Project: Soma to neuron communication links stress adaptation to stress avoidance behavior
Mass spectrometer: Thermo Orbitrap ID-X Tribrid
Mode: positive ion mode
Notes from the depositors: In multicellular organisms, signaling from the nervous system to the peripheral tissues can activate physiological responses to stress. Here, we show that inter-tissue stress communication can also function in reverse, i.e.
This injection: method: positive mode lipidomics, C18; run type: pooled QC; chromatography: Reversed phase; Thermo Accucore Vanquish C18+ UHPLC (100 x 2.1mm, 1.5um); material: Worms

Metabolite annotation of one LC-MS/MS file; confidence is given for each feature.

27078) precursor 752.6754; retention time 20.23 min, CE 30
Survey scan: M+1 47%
LARGE (over 30%): 81.0696 [C6H9+] 88.1120 95.0853 [C7H11+] 97.1009 [C7H13+] 109.1008 [C8H13+] 123.1162 [C9H15+] 465.3944 467.4092 [C29H55O4+] 493.4255 [C31H57O4+] 495.4399 [C31H59O4+] 507.4404 [C32H59O4+] 509.4549 [C32H61O4+] 521.4545 [C33H61O4+] 549.4852 [C35H65O4+] 577.5193 [C37H69O4+]
MEDIUM (5 to 30%): 83.0853 [C6H11+] 85.1010 [C6H13+] 89.1154 111.1169 [C8H15+] 121.1013 [C9H13+] 135.1170 [C10H15+] 137.1324 [C10H17+] 191.1789 [C14H23+] 299.2599 [C21H33N+•] 439.3793 451.3830 453.3930 [C28H53O4+] 466.3942 479.4113 481.4280 523.4748 535.4740 537.4872 [C34H65O4+] 551.5037 [C35H67O4+] 563.5043 605.5482 [C39H73O4+]
Assignment: Ion formula C46H90NO6+; adduct and structure open. Class: Glycerolipids. (p = 1.00)

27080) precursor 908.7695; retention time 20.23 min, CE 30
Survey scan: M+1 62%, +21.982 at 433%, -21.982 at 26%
LARGE (over 30%): 95.0856 [C7H11+] 97.1014 [C7H13+] 107.0853 [C8H11+] 109.1008 [C8H13+] 121.1012 [C9H13+] 123.1171 [C9H15+] 135.1167 [C10H15+] 161.1322 [C12H17+] 175.1488 587.5036 [C38H67O4+] 588.5061 589.5220 [C41H67NO+•] 591.5285 649.5071 760.8749
Assignment: Ion formula C58H102NO6+; adduct and structure open. (p = 1.00)

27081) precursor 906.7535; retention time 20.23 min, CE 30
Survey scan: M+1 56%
LARGE (over 30%): 95.0853 [C7H11+] 107.0853 [C8H11+] 109.1008 [C8H13+] 119.0853 [C9H11+] 121.1011 [C9H13+] 131.0853 [C10H11+] 133.1013 [C10H13+] 135.1167 [C10H15+] 149.1322 [C11H17+] 161.1329 [C12H17+] 325.2751 [C23H35N+•] 585.4893 [C41H63NO+•] 587.5050 [C41H65NO+•] 589.5191 [C38H69O4+] 617.5495 [C40H73O4+]
MEDIUM (5 to 30%): 97.1012 [C7H13+] 105.0701 [C8H9+] 111.1170 [C8H15+] 117.0699 [C9H9+] 123.1163 [C9H15+] 137.1334 145.1013 [C11H13+] 147.1172 [C11H15+] 159.1167 [C12H15+] 163.1485 [C12H19+] 173.1327 [C13H17+] 175.1484 [C13H19+] 201.1643 [C15H21+] 251.2381 287.2367 [C20H31O+] 337.2751 [C24H35N+•] 575.5045 [C40H65NO+•] 603.5338 [C39H71O4+] 609.4911 611.5064 621.4933 [C37H67NO6+•]
Assignment: Ion formula C58H100NO6+; adduct and structure open. Class: Glycerolipids. (p = 0.99)

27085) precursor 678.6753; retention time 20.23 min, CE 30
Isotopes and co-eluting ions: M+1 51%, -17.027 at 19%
LARGE (over 30%): 81.0699 [C6H9+] 83.0856 [C6H11+] 88.1121 95.0851 [C7H11+] 97.1013 [C7H13+] 102.1277 109.1014 [C8H13+] 111.1168 [C8H15+] 111.1270 123.1170 [C9H15+] 664.3300
Assignment: Ion formula probably C44H88NO3+. (p = 0.81)

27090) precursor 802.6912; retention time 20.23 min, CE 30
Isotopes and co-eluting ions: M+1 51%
LARGE (over 30%): 88.1125 [C5H14N+] 95.0854 [C7H11+] 102.1274 [C6H16N+] 109.1013 [C8H13+] 121.1014 [C9H13+] 135.1171 [C10H15+] 166.0256 [C8H6O4+•] 176.0889 184.0731 [C9H12O4+•] 517.4247 [C33H57O4+] 535.4752 545.4543 [C35H61O4+] 557.4626 561.4857 [C36H65O4+] 575.5021 [C37H67O4+] 608.9393 615.2452
Assignment: Precursor ion composition C50H92NO6+; no structure assigned.

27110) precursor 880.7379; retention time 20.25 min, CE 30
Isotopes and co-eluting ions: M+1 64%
LARGE (over 30%): 93.0696 [C7H9+] 95.0853 [C7H11+] 105.0696 [C8H9+] 107.0852 [C8H11+] 109.1007 [C8H13+] 117.0695 [C9H9+] 119.0852 [C9H11+] 121.1008 [C9H13+] 123.1167 [C9H15+] 131.0854 [C10H11+] 133.1010 [C10H13+] 135.1167 [C10H15+] 145.1008 [C11H13+] 161.1322 [C12H17+] 561.4900 [C39H63NO+•] 562.4908 563.4933 588.5061 589.5096
MEDIUM (5 to 30%): 96.0888 97.1008 [C7H13+] 147.1171 [C11H15+] 149.1329 [C11H17+] 162.1356 173.1322 [C13H17+] 175.1484 [C13H19+] 201.1628 [C15H21+] 202.1676 263.2371 [C18H31O+] 299.2572 [C18H35O3+] 300.2614 338.2762 584.4745 585.4777 587.4968 597.4781
Assignment: Ion formula C56H98NO6+; adduct and structure open. Class: Glycerolipids. (p = 1.00)

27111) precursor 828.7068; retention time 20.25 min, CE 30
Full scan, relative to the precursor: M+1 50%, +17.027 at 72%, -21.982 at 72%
LARGE (over 30%): 91.0543 [C7H7+] 95.0852 [C7H11+] 109.1008 [C8H13+] 121.1011 [C9H13+] 131.0856 [C10H11+] 135.1168 [C10H15+] 175.1485 [C13H19+] 509.4566 [C32H61O4+] 535.4731 [C37H61NO+•] 543.4426 561.4871 [C36H65O4+]
MEDIUM (5 to 30%): 93.0695 [C7H9+] 97.1011 [C7H13+] 105.0696 [C8H9+] 107.0855 [C8H11+] 117.0702 [C9H9+] 119.0857 [C9H11+] 123.1169 [C9H15+] 133.1014 [C10H13+] 137.1326 [C10H17+] 145.1009 [C11H13+] 147.1171 [C11H15+] 149.1328 [C11H17+] 159.1169 [C12H15+] 161.1331 [C12H17+] 171.1176 201.1646 211.2061 [C14H27O+] 267.2126 285.2413 [C17H33O3+] 507.4395 [C32H59O4+] 555.4379 563.5044 [C39H65NO+•] 569.4537 [C37H61O4+] 571.4723 [C37H63O4+] 583.4737
Assignment: Ion formula C52H94NO6+; adduct and structure open. (p = 1.00)

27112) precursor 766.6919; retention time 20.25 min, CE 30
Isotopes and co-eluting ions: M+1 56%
LARGE (over 30%): 95.0853 [C7H11+] 467.4089 [C29H55O4+] 479.4087 [C30H55O4+] 507.4405 [C32H59O4+] 535.4716 [C34H63O4+] 563.5020 [C36H67O4+]
MEDIUM (5 to 30%): 81.0698 [C6H9+] 83.0854 [C6H11+] 85.1012 [C6H13+] 97.1009 [C7H13+] 102.1275 109.1009 [C8H13+] 111.1165 [C8H15+] 121.1010 [C9H13+] 123.1166 [C9H15+] 135.1167 [C10H15+] 137.1319 [C10H17+] 151.1476 [C11H19+] 265.2534 468.4149 481.4237 [C30H57O4+] 495.4403 [C31H59O4+] 508.4448 523.4724 [C33H63O4+] 536.4734 549.4825 591.5333 [C38H71O4+]
SMALL (up to 5%): 107.0857 125.1325 [C9H17+] 149.1329 191.1794 237.2219 480.4139 521.4559 [C33H61O4+] 564.5079 592.5379
Assignment: Ion formula C47H92NO6+; adduct and structure open. Class: Glycerolipids. (p = 1.00)
